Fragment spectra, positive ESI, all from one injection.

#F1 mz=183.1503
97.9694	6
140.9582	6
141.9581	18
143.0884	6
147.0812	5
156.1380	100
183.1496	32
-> Ion C10H19N2O+, likely [M+H]+ of C10H18N2O; structure open. RT = 181 s.
Chance of each structure for C10H18N2O [M+H]+: 2-methyl-2-(oxolan-2-ylmethylamino)butanenitrile, CCC(C)(C#N)NCC1CCCO1 0.04 | 2-(oxolan-2-ylmethylamino)pentanenitrile, CCCC(C#N)NCC1CCCO1 0.03 | CN(CC1CCCO1)C(C)(C)C#N 0.03 | other 0.90
Peak assignments: 156.1380 C9H18NO+ (HCN lost) | 183.1496 C10H19N2O+ (precursor)

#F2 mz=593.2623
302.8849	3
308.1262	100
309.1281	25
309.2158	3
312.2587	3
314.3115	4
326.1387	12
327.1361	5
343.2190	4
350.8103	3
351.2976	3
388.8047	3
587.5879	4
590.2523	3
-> Ion formula C34H38N2NaO6+; adduct and structure open. RT = 236 s.
Peak assignments: 308.1262 C17H19NNaO3+ | 326.1387 C19H20NO4+ | 327.1361 C21H20NaO2+

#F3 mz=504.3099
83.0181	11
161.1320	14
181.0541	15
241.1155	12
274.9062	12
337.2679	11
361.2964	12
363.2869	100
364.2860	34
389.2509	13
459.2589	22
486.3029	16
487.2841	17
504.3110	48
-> lysophosphatidylethanolamine; LPE 20:3; C25H46NO7P; [M+H]+. The chain is known only by its carbons and double bonds. RT = 261 s.
Peak assignments: 161.1320 C12H17+ | 364.2860 C22H38NO3+ | 487.2841 C25H44O7P+ (NH3 lost) | 504.3110 C25H47NO7P+ (precursor)

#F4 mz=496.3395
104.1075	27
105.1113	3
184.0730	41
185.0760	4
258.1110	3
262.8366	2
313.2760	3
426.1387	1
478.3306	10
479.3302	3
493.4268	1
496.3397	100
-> [M+H]+ of LPC 16:0, C24H50NO7P (rule-based lipid annotation). RT = 262 s.
Peak assignments: 104.1075 C5H14NO+ | 184.0730 C5H15NO4P+ | 258.1110 C8H21NO6P+ | 478.3306 C24H49NO6P+ (H2O lost) | 496.3397 C24H51NO7P+ (precursor)

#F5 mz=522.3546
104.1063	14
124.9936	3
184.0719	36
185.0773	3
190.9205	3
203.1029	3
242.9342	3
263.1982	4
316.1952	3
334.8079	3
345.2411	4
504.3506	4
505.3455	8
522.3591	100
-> [M+H]+ of LPC 18:1, C26H52NO7P (rule-based lipid annotation). RT = 267 s.
Peak assignments: 104.1063 C5H14NO+ | 522.3591 C26H53NO7P+ (precursor)

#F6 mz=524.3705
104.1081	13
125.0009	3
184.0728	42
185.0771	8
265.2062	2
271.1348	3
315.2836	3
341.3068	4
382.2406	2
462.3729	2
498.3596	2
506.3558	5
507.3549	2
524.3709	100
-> Fragments are those of a lysophosphatidylcholine. Mass fits LPC 18:0, C26H54NO7P, as [M+H]+. RT = 284 s.
Peak assignments: 184.0728 C5H15NO4P+ | 462.3729 C25H53NO4P+ (CH2O3 lost) | 524.3709 C26H55NO7P+ (precursor)

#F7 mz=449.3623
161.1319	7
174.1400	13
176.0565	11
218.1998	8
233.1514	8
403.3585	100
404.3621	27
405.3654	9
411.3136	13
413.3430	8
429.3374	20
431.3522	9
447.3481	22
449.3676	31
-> Ion formula C28H49O4+; adduct and structure open. RT = 324 s.
Chance of each structure for C28H48O4 [M+H]+: Typhasterol, CC(C)C(C)C(O)C(O)C(C)C1CCC2C3CC(=O)C4CC(O)CCC4(C)C3CCC12C 0.07 | O=C(O)C1(CCCCCCC=CCCCCCCC2(C(=O)O)CCCCC2)CCCCC1 0.04 | O=C(O)C1(CCCCCCC=CCCCCCCCCC2(C(=O)O)CCCC2)CCCC1 0.03 | other 0.86
Peak assignments: 161.1319 C12H17+ | 174.1400 C13H18+• | 403.3585 C27H47O2+ (CH2O2 lost) | 413.3430 C28H45O2+ (2 H2O lost) | 431.3522 C28H47O3+ (H2O lost) | 449.3676 C28H49O4+ (precursor)

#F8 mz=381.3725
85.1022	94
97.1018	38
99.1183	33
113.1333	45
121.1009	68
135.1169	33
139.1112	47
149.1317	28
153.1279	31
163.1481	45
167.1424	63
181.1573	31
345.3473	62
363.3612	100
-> Ion formula C25H49O2+; adduct and structure open. RT = 351 s.
Peak assignments: 97.1018 C7H13+ | 113.1333 C8H17+ | 121.1009 C9H13+ | 135.1169 C10H15+ | 139.1112 C9H15O+ | 149.1317 C11H17+ | 153.1279 C10H17O+ | 163.1481 C12H19+ | 167.1424 C11H19O+ | 363.3612 C25H47O+ (H2O lost)

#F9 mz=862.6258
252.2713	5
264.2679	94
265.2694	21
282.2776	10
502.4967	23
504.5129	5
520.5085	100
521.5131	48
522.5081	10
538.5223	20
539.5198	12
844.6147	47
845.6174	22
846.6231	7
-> Hex2Cer 18:1;O2/16:0, C46H87NO13, [M+H]+ (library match). Double-bond positions are not determined. Class: dihexosylceramide. RT = 367 s.
Peak assignments: 264.2679 C18H34N+ | 282.2776 C18H36NO+ | 502.4967 C34H64NO+ | 504.5129 C34H66NO+ | 520.5085 C34H66NO2+ | 844.6147 C46H86NO12+ (H2O lost)

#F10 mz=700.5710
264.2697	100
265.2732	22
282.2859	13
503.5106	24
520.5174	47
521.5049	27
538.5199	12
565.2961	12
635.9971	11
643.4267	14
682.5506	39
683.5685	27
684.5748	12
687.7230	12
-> [M+H]+ of HexCer 18:1;O2/16:0, C40H77NO8 (rule-based lipid annotation). RT = 385 s.
Peak assignments: 264.2697 C18H34N+ | 538.5199 C34H68NO3+

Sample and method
Organism: Homo sapiens
Mass spectrometer: maXis
Study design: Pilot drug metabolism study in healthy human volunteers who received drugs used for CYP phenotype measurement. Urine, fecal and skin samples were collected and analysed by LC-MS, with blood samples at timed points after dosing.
Project: DrugMetabolism
Keywords: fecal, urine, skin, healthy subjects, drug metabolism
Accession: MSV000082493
